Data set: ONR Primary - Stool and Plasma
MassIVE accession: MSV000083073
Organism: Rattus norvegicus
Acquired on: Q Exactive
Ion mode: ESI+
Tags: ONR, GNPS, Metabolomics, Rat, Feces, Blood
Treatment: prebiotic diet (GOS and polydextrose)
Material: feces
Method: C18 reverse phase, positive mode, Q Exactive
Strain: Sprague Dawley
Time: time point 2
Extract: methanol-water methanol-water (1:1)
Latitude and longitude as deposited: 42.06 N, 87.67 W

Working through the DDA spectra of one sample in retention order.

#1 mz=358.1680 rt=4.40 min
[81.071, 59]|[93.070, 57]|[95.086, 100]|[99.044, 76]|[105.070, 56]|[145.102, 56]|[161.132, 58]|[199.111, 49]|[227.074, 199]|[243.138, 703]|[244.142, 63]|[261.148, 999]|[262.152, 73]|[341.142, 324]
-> The ion is C17H28NO5S+. Estimated probability 0.97.
Peak assignments: 81.071: C6H9+; 93.070: C7H9+; 95.086: C7H11+; 99.044: C5H7O2+; 105.070: C8H9+; 145.102: C11H13+; 161.132: C12H17+; 199.111: C14H15O+; 227.074: C11H15O3S+; 243.138: C16H19O2+; 261.148: C16H21O3+ (loss of CH7NO2S); 341.142: C17H25O5S+ (loss of NH3)

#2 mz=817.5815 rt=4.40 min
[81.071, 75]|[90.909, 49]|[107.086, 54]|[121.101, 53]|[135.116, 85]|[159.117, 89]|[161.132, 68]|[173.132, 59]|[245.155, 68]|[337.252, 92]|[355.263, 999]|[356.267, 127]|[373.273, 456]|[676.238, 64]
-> The ion is C48H81O10+. Class: Steroids and steroid derivatives. Estimated probability 1.00.
Possible structures for C24H40O5 [2M+H]+ (probability): cholic acid, CC(CCC(=O)O)C1CCC2C3C(O)CC4CC(O)CCC4(C)C3CC(O)C12C 30%; something else 70%
Peak assignments: 81.071: C6H9+; 107.086: C8H11+; 121.101: C9H13+; 135.116: C10H15+; 159.117: C12H15+; 161.132: C12H17+; 173.132: C13H17+; 245.155: C16H21O2+; 337.252: C24H33O+; 355.263: C24H35O2+; 373.273: C24H37O3+

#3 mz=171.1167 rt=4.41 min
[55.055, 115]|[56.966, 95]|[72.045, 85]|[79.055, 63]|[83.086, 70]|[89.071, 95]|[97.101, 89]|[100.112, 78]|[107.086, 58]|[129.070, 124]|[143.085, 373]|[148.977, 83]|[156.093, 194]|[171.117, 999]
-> The ion is C13H15+. Estimated probability 0.95.
Peak assignments: 55.055: C4H7+; 79.055: C6H7+ (loss of C7H8); 83.086: C6H11+ (loss of C7H4); 107.086: C8H11+ (loss of C5H4); 129.070: C10H9+ (loss of C3H6); 143.085: C11H11+ (loss of C2H4); 156.093: C12H12+•; 171.117: C13H15+ (precursor)

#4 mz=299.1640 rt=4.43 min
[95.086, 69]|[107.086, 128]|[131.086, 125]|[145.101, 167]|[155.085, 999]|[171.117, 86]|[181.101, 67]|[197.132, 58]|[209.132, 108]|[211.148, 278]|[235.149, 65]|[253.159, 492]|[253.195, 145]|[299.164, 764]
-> The ion is C19H23O3+. Estimated probability 1.00.
Peak assignments: 95.086: C7H11+; 107.086: C8H11+; 131.086: C10H11+; 145.101: C11H13+; 155.085: C12H11+; 171.117: C13H15+; 181.101: C14H13+; 197.132: C15H17+; 209.132: C16H17+ (loss of C3H6O3); 211.148: C16H19+ (loss of C3H4O3); 235.149: C18H19+ (loss of CH2O2 + H2O); 253.159: C18H21O+ (loss of CH2O2); 299.164: C19H23O3+ (precursor)

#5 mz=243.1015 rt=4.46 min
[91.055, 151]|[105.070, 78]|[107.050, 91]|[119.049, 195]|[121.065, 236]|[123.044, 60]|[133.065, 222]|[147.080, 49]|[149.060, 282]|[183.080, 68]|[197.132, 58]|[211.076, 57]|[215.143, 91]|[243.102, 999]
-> The ion is C15H15O3+. Class: Stilbenes. Estimated probability 1.00.
Peak assignments: 91.055: C7H7+; 105.070: C8H9+; 107.050: C7H7O+; 119.049: C8H7O+; 121.065: C8H9O+; 123.044: C7H7O2+; 133.065: C9H9O+; 147.080: C10H11O+ (loss of C5H4O2); 149.060: C9H9O2+ (loss of C6H6O); 183.080: C13H11O+ (loss of C2H4O2); 211.076: C14H11O2+ (loss of CH4O); 243.102: C15H15O3+ (precursor)

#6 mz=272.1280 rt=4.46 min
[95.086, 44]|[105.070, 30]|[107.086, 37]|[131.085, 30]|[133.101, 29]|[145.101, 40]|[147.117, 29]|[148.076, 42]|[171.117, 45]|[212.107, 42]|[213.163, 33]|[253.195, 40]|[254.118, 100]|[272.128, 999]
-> The ion is C16H18NO3+. Estimated probability 1.00.
Possible structures for C16H17NO3 [M+H]+ (probability): Crinine, OC1C=CC23CCN(Cc4cc5c(cc42)OCO5)C3C1 28%; OC1C=CC23CCN(Cc4ccc5c(c42)OCO5)C3C1 4%; Caranine, OC1CC=C2CCN3Cc4cc5c(cc4C1C23)OCO5 3%; something else 65%
Peak assignments: 95.086: C7H11+; 105.070: C8H9+; 107.086: C8H11+; 131.085: C10H11+; 133.101: C10H13+; 145.101: C11H13+; 147.117: C11H15+; 148.076: C9H10NO+; 171.117: C13H15+; 212.107: C14H14NO+ (loss of C2H4O2); 254.118: C16H16NO2+ (loss of H2O); 272.128: C16H18NO3+ (precursor)

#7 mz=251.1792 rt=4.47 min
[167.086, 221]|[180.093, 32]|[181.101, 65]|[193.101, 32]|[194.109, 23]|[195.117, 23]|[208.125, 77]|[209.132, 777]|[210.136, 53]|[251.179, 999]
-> The ion is C19H23+. Estimated probability 1.00.
Peak assignments: 167.086: C13H11+ (loss of C6H12); 181.101: C14H13+ (loss of C5H10); 193.101: C15H13+ (loss of C4H10); 209.132: C16H17+ (loss of C3H6); 251.179: C19H23+ (precursor)

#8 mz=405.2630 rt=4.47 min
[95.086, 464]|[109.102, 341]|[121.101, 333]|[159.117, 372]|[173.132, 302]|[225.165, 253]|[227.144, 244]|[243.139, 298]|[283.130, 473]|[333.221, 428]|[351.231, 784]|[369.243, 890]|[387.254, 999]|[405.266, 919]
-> The ion is C24H37O5+. Class: Steroids and steroid derivatives. Estimated probability 0.99.
Peak assignments: 95.086: C7H11+; 109.102: C8H13+; 121.101: C9H13+; 159.117: C12H15+; 173.132: C13H17+; 225.165: C17H21+; 227.144: C16H19O+; 243.139: C16H19O2+; 333.221: C24H29O+ (loss of H8O4); 351.231: C24H31O2+ (loss of 3 H2O); 369.243: C24H33O3+ (loss of 2 H2O); 387.254: C24H35O4+ (loss of H2O); 405.266: C24H37O5+ (precursor)

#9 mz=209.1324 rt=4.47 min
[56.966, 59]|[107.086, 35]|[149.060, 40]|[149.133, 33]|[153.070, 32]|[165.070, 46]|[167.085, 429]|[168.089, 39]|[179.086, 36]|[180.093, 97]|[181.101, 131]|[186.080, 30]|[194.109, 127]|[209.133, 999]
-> The ion is C16H17+. Estimated probability 0.99.
Peak assignments: 107.086: C8H11+; 153.070: C12H9+ (loss of C4H8); 165.070: C13H9+ (loss of C3H8); 167.085: C13H11+ (loss of C3H6); 179.086: C14H11+ (loss of C2H6); 180.093: C14H12+•; 181.101: C14H13+ (loss of C2H4); 194.109: C15H14+•; 209.133: C16H17+ (precursor)

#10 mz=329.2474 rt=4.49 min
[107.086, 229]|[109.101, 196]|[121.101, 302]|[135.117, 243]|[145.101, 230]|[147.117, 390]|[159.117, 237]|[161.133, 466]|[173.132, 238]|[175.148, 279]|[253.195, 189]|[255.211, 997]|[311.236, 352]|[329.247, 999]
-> The ion is C22H33O2+. Class: Steroids and steroid derivatives. Estimated probability 1.00.
Peak assignments: 107.086: C8H11+; 109.101: C8H13+; 121.101: C9H13+; 135.117: C10H15+; 145.101: C11H13+; 147.117: C11H15+; 159.117: C12H15+; 161.133: C12H17+; 173.132: C13H17+; 175.148: C13H19+; 253.195: C19H25+ (loss of C3H8O2); 255.211: C19H27+ (loss of C3H6O2); 311.236: C22H31O+ (loss of H2O); 329.247: C22H33O2+ (precursor)

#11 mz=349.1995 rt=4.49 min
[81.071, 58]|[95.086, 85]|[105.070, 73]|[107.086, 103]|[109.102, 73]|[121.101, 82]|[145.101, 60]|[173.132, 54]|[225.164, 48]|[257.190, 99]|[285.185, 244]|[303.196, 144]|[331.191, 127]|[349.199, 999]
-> No confident match or formula.

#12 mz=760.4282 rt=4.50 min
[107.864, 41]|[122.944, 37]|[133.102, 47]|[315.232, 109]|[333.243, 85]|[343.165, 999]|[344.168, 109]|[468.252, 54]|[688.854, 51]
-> Unassigned.
